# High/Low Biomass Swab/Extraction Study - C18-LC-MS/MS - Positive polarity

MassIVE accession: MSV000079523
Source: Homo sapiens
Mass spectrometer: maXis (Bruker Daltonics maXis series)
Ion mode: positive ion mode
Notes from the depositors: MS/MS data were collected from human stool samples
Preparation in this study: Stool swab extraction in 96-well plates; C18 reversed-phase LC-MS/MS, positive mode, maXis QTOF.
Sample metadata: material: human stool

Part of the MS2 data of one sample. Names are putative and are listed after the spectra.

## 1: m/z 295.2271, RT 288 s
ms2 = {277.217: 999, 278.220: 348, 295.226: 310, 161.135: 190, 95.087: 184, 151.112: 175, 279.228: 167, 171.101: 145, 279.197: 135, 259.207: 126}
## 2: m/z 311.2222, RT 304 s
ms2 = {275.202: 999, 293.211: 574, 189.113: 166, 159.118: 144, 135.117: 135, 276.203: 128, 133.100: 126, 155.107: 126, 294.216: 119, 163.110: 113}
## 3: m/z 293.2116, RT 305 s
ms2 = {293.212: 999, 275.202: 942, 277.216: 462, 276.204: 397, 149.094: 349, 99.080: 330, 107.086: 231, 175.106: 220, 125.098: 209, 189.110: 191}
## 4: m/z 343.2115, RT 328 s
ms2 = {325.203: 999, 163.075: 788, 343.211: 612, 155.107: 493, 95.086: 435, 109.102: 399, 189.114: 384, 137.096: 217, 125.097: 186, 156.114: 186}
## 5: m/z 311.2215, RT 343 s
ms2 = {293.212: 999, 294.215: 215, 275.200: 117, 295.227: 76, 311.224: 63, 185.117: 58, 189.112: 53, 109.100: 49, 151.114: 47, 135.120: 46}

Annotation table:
1 (295.2271): Ion formula C18H31O3+; adduct and structure open. Confidence 0.99.
Peak formulas, by exact mass: 295.226: precursor; 279.197: C17H27O3+; 277.217: C18H29O2+; 259.207: C18H27O+; 171.101: C9H15O3+; 151.112: C10H15O+; 95.087: C7H11+
2 (311.2222): Ion formula C18H31O4+; adduct and structure open. Confidence 0.99.
Peak formulas, by exact mass: 293.211: C18H29O3+; 275.202: C18H27O2+; 189.113: C9H17O4+; 159.118: C12H15+; 155.107: C9H15O2+; 135.117: C10H15+; 133.100: C10H13+
3 (293.2116): Ion formula C18H29O3+; adduct and structure open. Confidence 0.99.
Peak formulas, by exact mass: 293.212: precursor; 275.202: C18H27O2+; 107.086: C8H11+; 99.080: C6H11O+
4 (343.2115): Precursor ion composition C18H31O6+; no structure assigned.
Peak formulas, by exact mass: 343.211: precursor; 325.203: C18H29O5+; 189.114: C9H17O4+; 163.075: C10H11O2+; 155.107: C9H15O2+; 137.096: C9H13O+; 125.097: C8H13O+; 109.102: C8H13+; 95.086: C7H11+
5 (311.2215): Ion formula C18H31O4+; adduct and structure open. Confidence 0.98.
Peak formulas, by exact mass: 311.224: precursor; 293.212: C18H29O3+; 275.200: C18H27O2+; 189.112: C9H17O4+; 185.117: C10H17O3+; 109.100: C8H13+
